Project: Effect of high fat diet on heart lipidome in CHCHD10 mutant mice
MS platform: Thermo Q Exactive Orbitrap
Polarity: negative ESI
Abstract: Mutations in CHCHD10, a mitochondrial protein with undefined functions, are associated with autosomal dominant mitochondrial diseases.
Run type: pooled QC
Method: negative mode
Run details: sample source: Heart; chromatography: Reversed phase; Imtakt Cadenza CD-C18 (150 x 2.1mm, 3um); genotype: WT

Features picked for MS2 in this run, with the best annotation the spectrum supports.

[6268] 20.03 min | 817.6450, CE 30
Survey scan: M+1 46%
78.959; 709 O3P- | 120.118; 31 | 152.996; 69 C3H6O5P- |
168.043; 999 C4H11NO4P- | 281.249; 38 | 311.294; 49 |
312.299; 69 | 730.542; 40 | 757.622; 915 C43H86N2O6P- (C2H4O2 lost) |
758.634; 56
Level 3: SM 39:1;O2 | C44H89N2O6P | [M+HCOO]-.

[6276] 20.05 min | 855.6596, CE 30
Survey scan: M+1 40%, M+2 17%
78.959; 851 O3P- | 168.043; 897 C4H11NO4P- | 283.264; 200 C18H35O2- |
284.269; 81 | 303.233; 187 C20H31O2- | 304.236; 79 |
305.247; 49 | 377.162; 51 | 795.641; 999 |
796.629; 68
[M+HCOO]- of SM 42:3;O2, C47H91N2O6P (rule-based lipid annotation). Sum composition; the individual chains are not resolved.

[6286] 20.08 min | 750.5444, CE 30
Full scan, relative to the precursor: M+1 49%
78.959; 85 O3P- | 140.012; 64 C2H7NO4P- | 196.038; 85 C5H11NO5P- |
259.243; 76 C19H31- | 267.268; 45 | 303.233; 999 C20H31O2- |
331.264; 97 C22H35O2- | 446.306; 56 | 464.316; 148 |
750.545; 172 C43H77NO7P- (precursor)
Likely formula C43H78NO7P ([M-H]-, ion C43H77NO7P-). Class: Glycerophospholipids.

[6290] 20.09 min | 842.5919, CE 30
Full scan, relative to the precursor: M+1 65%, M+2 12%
78.959; 242 O3P- | 96.960; 134 | 152.996; 999 C3H6O5P- |
281.248; 907 C18H33O2- | 283.266; 222 | 337.312; 973 C22H41O2- |
339.328; 594 C22H43O2- | 473.306; 216 | 744.547; 194 C45H77O6P-• |
755.554; 430
Likely formula C46H86NO10P ([M-H]-, ion C46H85NO10P-). Class: Glycerophospholipids.

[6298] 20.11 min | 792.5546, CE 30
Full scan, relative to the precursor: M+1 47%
59.013; 55 C2H3O2- | 78.959; 54 O3P- | 140.012; 130 C2H7NO4P- |
196.038; 104 C5H11NO5P- | 231.211; 31 | 283.264; 999 C18H35O2- |
285.259; 217 C21H33- | 329.249; 961 C22H33O2- | 480.309; 126 C23H47NO7P- |
792.553; 197 C45H79NO8P- (precursor)
[M-H]- of PE 18:0_22:5, C45H80NO8P (rule-based lipid annotation). Chain lengths come from the fragments; sn-positions and double-bond positions are open.

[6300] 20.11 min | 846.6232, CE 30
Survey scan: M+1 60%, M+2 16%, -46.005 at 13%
61.988; 155 | 78.959; 114 O3P- | 281.248; 249 C18H33O2- |
283.264; 375 C18H35O2- | 295.264; 999 C19H35O2- | 297.279; 71 C19H37O2- |
323.296; 68 C21H39O2- | 329.248; 39 | 778.555; 42 |
786.606; 289
[M+HCOO]- of PC 18:0_19:1, C45H88NO8P (rule-based lipid annotation).

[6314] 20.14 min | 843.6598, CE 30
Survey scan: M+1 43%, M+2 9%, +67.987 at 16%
78.959; 909 O3P- | 87.075; 49 | 152.996; 47 C3H6O5P- |
168.043; 881 C4H11NO4P- | 281.250; 56 | 282.252; 52 |
329.249; 105 C22H33O2- | 337.310; 38 | 339.326; 35 |
783.639; 999 C45H88N2O6P- (C2H4O2 lost)
Fragments are those of a sphingomyelin. Mass fits SM 41:2;O2, C46H91N2O6P, as [M+HCOO]-.

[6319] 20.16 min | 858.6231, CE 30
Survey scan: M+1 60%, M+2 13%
78.959; 50 O3P- | 168.043; 62 C4H11NO4P- | 279.233; 144 C18H31O2- |
281.249; 70 C18H33O2- | 283.264; 394 C18H35O2- | 307.228; 27 |
307.264; 999 C20H35O2- | 308.266; 18 | 311.296; 31 |
798.603; 202 C45H85NO8P- (C2H4O2 lost)
Level 3: PC 18:0_20:2 | C46H88NO8P | [M+HCOO]-. Chain lengths come from the fragments; sn-positions and double-bond positions are open.

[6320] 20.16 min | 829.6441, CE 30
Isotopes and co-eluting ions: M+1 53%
61.988; 129 | 78.959; 739 O3P- | 168.043; 791 C4H11NO4P- |
279.233; 122 C18H31O2- | 281.248; 392 C18H33O2- | 282.252; 37 |
283.264; 185 C18H35O2- | 568.880; 22 | 769.624; 999 C44H86N2O6P- (C2H4O2 lost) |
770.615; 22
Fragments are those of a sphingomyelin. Mass fits SM 40:2;O2, C45H89N2O6P, as [M+HCOO]-.

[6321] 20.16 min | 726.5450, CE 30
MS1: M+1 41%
78.959; 31 | 140.012; 35 | 196.038; 18 |
279.233; 999 C18H31O2- | 280.237; 17 | 281.249; 33 |
307.263; 11 | 446.303; 30 | 464.316; 57 |
726.545; 142 C41H77NO7P- (precursor)
Likely formula C41H78NO7P ([M-H]-, ion C41H77NO7P-). Class: Glycerophospholipids.

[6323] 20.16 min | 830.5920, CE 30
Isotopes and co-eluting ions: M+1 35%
61.988; 59 | 78.959; 556 O3P- | 168.043; 626 C4H11NO4P- |
169.047; 50 | 279.233; 999 C18H31O2- | 281.248; 250 C18H33O2- |
282.251; 129 | 283.264; 467 C18H35O2- | 769.615; 153 |
770.632; 541
Likely formula C44H84NO8P ([M+HCOO]-, ion C45H85NO10P-). Class: Glycerophospholipids.

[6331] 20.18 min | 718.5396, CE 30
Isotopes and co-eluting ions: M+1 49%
78.959; 14 | 140.012; 25 | 196.038; 18 |
255.233; 999 C16H31O2- | 283.264; 435 C18H35O2- | 300.372; 14 |
480.304; 16 | 718.539; 136 C39H77NO8P- (precursor)
Fragments are those of a phosphatidylethanolamine. Mass fits PE 16:0_18:0, C39H78NO8P, as [M-H]-.
